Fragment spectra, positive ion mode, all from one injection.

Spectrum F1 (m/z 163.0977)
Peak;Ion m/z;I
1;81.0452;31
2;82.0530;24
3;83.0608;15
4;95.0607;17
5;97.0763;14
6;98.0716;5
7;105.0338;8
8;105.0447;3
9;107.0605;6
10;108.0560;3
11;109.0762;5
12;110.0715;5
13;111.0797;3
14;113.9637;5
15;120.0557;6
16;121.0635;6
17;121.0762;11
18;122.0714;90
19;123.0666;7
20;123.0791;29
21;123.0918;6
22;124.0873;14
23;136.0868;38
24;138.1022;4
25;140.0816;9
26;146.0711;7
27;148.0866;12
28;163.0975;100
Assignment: Ion formula C8H11N4+; adduct and structure open. (p = 1.00). Observed at 7.0 min.
Peak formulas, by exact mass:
- m/z 163.0975 C8H11N4+ (precursor)
- m/z 146.0711 C8H8N3+ loss of NH3
- m/z 136.0868 C7H10N3+ loss of HCN
- m/z 124.0873 C6H10N3+ loss of C2HN
- m/z 123.0918 C7H11N2+ loss of CN2
- m/z 123.0791 C6H9N3+•
- m/z 123.0666 C5H7N4+ loss of C3H4
- m/z 122.0714 C6H8N3+ loss of C2H3N
- m/z 121.0762 C7H9N2+ loss of CH2N2
- m/z 120.0557 C6H6N3+ loss of C2H5N
- m/z 110.0715 C5H8N3+ loss of C3H3N
- m/z 109.0762 C6H9N2+ loss of C2H2N2
- m/z 107.0605 C6H7N2+ loss of C2H4N2
- m/z 98.0716 C4H8N3+ loss of C4H3N
- m/z 97.0763 C5H9N2+ loss of C3H2N2
- m/z 95.0607 C5H7N2+ loss of C3H4N2
- m/z 83.0608 C4H7N2+ loss of C4H4N2
- m/z 81.0452 C4H5N2+ loss of C4H6N2

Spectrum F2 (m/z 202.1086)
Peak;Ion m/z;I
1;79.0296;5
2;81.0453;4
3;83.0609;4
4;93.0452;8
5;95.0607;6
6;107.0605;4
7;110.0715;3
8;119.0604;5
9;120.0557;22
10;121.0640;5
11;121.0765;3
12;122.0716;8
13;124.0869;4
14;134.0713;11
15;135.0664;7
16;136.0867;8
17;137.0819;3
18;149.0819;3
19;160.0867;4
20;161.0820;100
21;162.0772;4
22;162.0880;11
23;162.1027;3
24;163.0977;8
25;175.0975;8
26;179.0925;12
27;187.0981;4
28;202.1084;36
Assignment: Ion formula C10H12N5+; adduct and structure open. (p = 0.99). Observed at 7.1 min.
Peak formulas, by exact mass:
- m/z 202.1084 C10H12N5+ (precursor)
- m/z 175.0975 C9H11N4+ loss of HCN
- m/z 163.0977 C8H11N4+ loss of C2HN
- m/z 162.0772 C7H8N5+ loss of C3H4
- m/z 161.0820 C8H9N4+ loss of C2H3N
- m/z 160.0867 C9H10N3+ loss of CH2N2
- m/z 136.0867 C7H10N3+ loss of C3H2N2
- m/z 135.0664 C6H7N4+ loss of C4H5N
- m/z 134.0713 C7H8N3+ loss of C3H4N2
- m/z 124.0869 C6H10N3+ loss of C4H2N2
- m/z 122.0716 C6H8N3+ loss of C4H4N2
- m/z 120.0557 C6H6N3+ loss of C4H6N2
- m/z 119.0604 C7H7N2+ loss of C3H5N3
- m/z 107.0605 C6H7N2+ loss of C4H5N3
- m/z 95.0607 C5H7N2+
- m/z 93.0452 C5H5N2+
- m/z 79.0296 C4H3N2+

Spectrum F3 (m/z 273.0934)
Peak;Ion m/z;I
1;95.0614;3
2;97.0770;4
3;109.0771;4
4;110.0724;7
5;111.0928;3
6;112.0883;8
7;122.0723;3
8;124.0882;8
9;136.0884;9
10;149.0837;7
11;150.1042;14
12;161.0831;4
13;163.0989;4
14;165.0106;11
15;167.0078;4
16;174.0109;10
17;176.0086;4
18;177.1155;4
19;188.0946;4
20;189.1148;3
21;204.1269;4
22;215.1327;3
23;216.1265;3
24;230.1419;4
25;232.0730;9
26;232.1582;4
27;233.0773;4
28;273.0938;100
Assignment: Unknown. Observed at 7.1 min.

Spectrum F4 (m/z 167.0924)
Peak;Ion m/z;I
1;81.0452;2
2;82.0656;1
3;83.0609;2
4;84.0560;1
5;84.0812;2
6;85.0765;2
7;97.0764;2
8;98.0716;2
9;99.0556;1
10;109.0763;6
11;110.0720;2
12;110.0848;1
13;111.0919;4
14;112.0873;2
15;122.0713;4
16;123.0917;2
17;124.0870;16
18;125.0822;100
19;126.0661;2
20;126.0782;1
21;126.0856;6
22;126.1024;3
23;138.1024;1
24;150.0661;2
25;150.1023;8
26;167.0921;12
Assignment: Ion C7H11N4O+, likely [M+H]+ of C7H10N4O; structure open. Class: Organonitrogen compounds. (p = 0.95). Observed at 7.1 min.
Peak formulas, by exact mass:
- m/z 167.0921 C7H11N4O+ (precursor)
- m/z 125.0822 C5H9N4+ loss of C2H2O
- m/z 124.0870 C6H10N3+ loss of HNCO
- m/z 122.0713 C6H8N3+ loss of CH3NO
- m/z 109.0763 C6H9N2+ loss of CH2N2O
Candidates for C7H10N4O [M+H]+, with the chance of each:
- CC(=O)Nc1nc(C)nc(C)n1 (in silico) 0.06
- CC(=O)Nc1nnc(C)c(C)n1 (in silico) 0.05
- N-[6-(methylamino)pyrimidin-4-yl]acetamide, CNc1cc(NC(C)=O)ncn1 0.04
- none of these 0.85

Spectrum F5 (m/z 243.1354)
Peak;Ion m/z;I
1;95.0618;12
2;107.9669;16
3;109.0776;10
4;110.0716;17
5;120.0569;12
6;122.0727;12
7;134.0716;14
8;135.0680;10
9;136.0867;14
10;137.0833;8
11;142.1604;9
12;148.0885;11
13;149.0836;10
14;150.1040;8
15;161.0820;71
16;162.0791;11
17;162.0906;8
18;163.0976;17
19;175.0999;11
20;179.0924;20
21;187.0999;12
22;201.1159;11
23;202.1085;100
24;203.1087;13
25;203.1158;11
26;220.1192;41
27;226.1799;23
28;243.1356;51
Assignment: Ion formula C12H15N6+; adduct and structure open. This ion alone may not settle the call. (p = 0.97). Observed at 7.0 min.
Peak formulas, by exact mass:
- m/z 243.1356 C12H15N6+ (precursor)
- m/z 202.1085 C10H12N5+ loss of C2H3N
- m/z 163.0976 C8H11N4+ loss of C4H4N2
- m/z 161.0820 C8H9N4+ loss of C4H6N2
- m/z 137.0833 C6H9N4+
- m/z 136.0867 C7H10N3+
- m/z 134.0716 C7H8N3+
- m/z 110.0716 C5H8N3+

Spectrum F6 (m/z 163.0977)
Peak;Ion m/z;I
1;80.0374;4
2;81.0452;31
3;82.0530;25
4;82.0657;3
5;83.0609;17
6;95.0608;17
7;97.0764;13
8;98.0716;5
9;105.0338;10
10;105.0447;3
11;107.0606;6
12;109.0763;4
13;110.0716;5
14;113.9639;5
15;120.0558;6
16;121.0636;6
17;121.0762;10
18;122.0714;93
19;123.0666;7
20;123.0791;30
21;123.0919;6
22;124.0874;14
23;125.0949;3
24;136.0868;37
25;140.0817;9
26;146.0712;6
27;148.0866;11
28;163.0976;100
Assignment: Ion formula C8H11N4+; adduct and structure open. (p = 1.00). Observed at 7.1 min.
Peak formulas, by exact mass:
- m/z 163.0976 C8H11N4+ (precursor)
- m/z 146.0712 C8H8N3+ loss of NH3
- m/z 136.0868 C7H10N3+ loss of HCN
- m/z 124.0874 C6H10N3+ loss of C2HN
- m/z 123.0919 C7H11N2+ loss of CN2
- m/z 123.0791 C6H9N3+•
- m/z 123.0666 C5H7N4+ loss of C3H4
- m/z 122.0714 C6H8N3+ loss of C2H3N
- m/z 121.0762 C7H9N2+ loss of CH2N2
- m/z 120.0558 C6H6N3+ loss of C2H5N
- m/z 110.0716 C5H8N3+ loss of C3H3N
- m/z 109.0763 C6H9N2+ loss of C2H2N2
- m/z 107.0606 C6H7N2+ loss of C2H4N2
- m/z 98.0716 C4H8N3+ loss of C4H3N
- m/z 97.0764 C5H9N2+ loss of C3H2N2
- m/z 95.0608 C5H7N2+ loss of C3H4N2
- m/z 83.0609 C4H7N2+ loss of C4H4N2
- m/z 81.0452 C4H5N2+ loss of C4H6N2

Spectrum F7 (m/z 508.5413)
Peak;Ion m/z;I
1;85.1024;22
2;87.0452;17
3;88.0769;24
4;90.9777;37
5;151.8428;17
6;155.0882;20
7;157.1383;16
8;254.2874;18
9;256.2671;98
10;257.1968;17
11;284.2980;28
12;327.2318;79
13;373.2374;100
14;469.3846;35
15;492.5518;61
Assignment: Not annotated. Observed at 7.1 min.

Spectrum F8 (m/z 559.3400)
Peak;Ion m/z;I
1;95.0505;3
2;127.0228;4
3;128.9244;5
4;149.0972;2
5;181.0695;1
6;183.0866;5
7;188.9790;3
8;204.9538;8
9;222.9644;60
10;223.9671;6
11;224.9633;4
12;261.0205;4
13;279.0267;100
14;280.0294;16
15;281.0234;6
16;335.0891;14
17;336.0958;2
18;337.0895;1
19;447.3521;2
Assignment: Unknown. Observed at 7.1 min.

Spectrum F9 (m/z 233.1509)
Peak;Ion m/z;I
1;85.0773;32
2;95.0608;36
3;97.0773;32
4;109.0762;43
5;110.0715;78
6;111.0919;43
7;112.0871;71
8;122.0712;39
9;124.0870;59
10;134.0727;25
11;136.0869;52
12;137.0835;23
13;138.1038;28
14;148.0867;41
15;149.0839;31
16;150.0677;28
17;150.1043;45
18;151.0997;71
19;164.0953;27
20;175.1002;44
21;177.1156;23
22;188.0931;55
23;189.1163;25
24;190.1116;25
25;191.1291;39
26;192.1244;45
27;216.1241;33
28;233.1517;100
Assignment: Ion formula C11H17N6+; adduct and structure open. This ion alone may not settle the call. (p = 0.94). Observed at 7.0 min.
Peak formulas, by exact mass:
- m/z 233.1517 C11H17N6+ (precursor)
- m/z 216.1241 C11H14N5+ loss of NH3
- m/z 192.1244 C9H14N5+ loss of C2H3N
- m/z 191.1291 C10H15N4+ loss of CH2N2
- m/z 188.0931 C9H10N5+ loss of C2H7N
- m/z 148.0867 C8H10N3+ loss of C3H7N3
- m/z 138.1038 C7H12N3+ loss of C4H5N3
- m/z 136.0869 C7H10N3+ loss of C4H7N3
- m/z 124.0870 C6H10N3+
- m/z 122.0712 C6H8N3+
- m/z 112.0871 C5H10N3+
- m/z 111.0919 C6H11N2+
- m/z 110.0715 C5H8N3+
- m/z 109.0762 C6H9N2+
- m/z 95.0608 C5H7N2+

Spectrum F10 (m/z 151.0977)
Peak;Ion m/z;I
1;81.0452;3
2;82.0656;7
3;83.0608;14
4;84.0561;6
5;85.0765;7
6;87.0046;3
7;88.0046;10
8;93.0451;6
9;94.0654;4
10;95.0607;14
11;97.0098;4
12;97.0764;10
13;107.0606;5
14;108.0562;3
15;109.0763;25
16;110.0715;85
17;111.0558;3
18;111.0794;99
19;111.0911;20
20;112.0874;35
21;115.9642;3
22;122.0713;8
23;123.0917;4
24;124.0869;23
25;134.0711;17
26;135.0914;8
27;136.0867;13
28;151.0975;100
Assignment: Ion formula C7H11N4+; adduct and structure open. (p = 0.99). Observed at 7.1 min.
Peak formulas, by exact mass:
- m/z 151.0975 C7H11N4+ (precursor)
- m/z 134.0711 C7H8N3+ loss of NH3
- m/z 124.0869 C6H10N3+ loss of HCN
- m/z 122.0713 C6H8N3+ loss of CH3N
- m/z 112.0874 C5H10N3+ loss of C2HN
- m/z 111.0911 C6H11N2+ loss of CN2
- m/z 110.0715 C5H8N3+ loss of C2H3N
- m/z 109.0763 C6H9N2+ loss of CH2N2
- m/z 107.0606 C6H7N2+ loss of CH4N2
- m/z 97.0764 C5H9N2+ loss of C2H2N2
- m/z 95.0607 C5H7N2+ loss of C2H4N2
- m/z 93.0451 C5H5N2+ loss of C2H6N2
- m/z 85.0765 C4H9N2+ loss of C3H2N2
- m/z 84.0561 C3H6N3+ loss of C4H5N
- m/z 83.0608 C4H7N2+ loss of C3H4N2
- m/z 82.0656 C5H8N+ loss of C2H3N3

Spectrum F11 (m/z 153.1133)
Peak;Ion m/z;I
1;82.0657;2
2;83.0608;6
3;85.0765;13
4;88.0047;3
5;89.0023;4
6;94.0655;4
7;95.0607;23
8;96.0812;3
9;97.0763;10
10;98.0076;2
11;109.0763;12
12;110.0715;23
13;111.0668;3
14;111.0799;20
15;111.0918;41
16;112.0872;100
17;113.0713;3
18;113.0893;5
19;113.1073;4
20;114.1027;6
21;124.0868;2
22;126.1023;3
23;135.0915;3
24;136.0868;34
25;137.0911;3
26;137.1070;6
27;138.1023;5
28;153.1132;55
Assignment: Ion formula C7H13N4+; adduct and structure open. (p = 1.00). Observed at 7.0 min.
Peak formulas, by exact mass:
- m/z 153.1132 C7H13N4+ (precursor)
- m/z 136.0868 C7H10N3+ loss of NH3
- m/z 114.1027 C5H12N3+ loss of C2HN
- m/z 112.0872 C5H10N3+ loss of C2H3N
- m/z 111.0918 C6H11N2+ loss of CH2N2
- m/z 110.0715 C5H8N3+ loss of C2H5N
- m/z 109.0763 C6H9N2+ loss of CH4N2
- m/z 97.0763 C5H9N2+ loss of C2H4N2
- m/z 95.0607 C5H7N2+ loss of C2H6N2
- m/z 85.0765 C4H9N2+ loss of C3H4N2
- m/z 83.0608 C4H7N2+ loss of C3H6N2

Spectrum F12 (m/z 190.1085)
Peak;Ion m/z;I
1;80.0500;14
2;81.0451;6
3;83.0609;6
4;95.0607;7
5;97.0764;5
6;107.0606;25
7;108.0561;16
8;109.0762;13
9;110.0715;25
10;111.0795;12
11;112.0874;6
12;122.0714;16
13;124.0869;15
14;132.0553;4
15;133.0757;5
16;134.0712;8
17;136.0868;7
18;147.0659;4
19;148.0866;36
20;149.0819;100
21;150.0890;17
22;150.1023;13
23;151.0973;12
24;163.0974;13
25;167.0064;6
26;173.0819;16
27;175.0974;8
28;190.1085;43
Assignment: Ion formula C9H12N5+; adduct and structure open. (p = 0.97). Observed at 7.1 min.
Peak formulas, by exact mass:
- m/z 190.1085 C9H12N5+ (precursor)
- m/z 173.0819 C9H9N4+ loss of NH3
- m/z 163.0974 C8H11N4+ loss of HCN
- m/z 151.0973 C7H11N4+ loss of C2HN
- m/z 150.1023 C8H12N3+ loss of CN2
- m/z 149.0819 C7H9N4+ loss of C2H3N
- m/z 148.0866 C8H10N3+ loss of CH2N2
- m/z 136.0868 C7H10N3+ loss of C2H2N2
- m/z 134.0712 C7H8N3+ loss of C2H4N2
- m/z 133.0757 C8H9N2+ loss of CH3N3
- m/z 132.0553 C7H6N3+ loss of C2H6N2
- m/z 124.0869 C6H10N3+ loss of C3H2N2
- m/z 122.0714 C6H8N3+ loss of C3H4N2
- m/z 112.0874 C5H10N3+ loss of C4H2N2
- m/z 110.0715 C5H8N3+ loss of C4H4N2
- m/z 109.0762 C6H9N2+ loss of C3H3N3
- m/z 108.0561 C5H6N3+ loss of C4H6N2
- m/z 107.0606 C6H7N2+ loss of C3H5N3
- m/z 97.0764 C5H9N2+ loss of C4H3N3
- m/z 95.0607 C5H7N2+ loss of C4H5N3
- m/z 83.0609 C4H7N2+
- m/z 81.0451 C4H5N2+
- m/z 80.0500 C5H6N+

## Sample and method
Listed for the study as a whole: Homo sapiens, environmental samples
Mass spectrometer: Orbitrap (Q-Exactive)
Study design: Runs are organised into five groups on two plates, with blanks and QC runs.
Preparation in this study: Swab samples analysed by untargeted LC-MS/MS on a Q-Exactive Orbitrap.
Material: swab
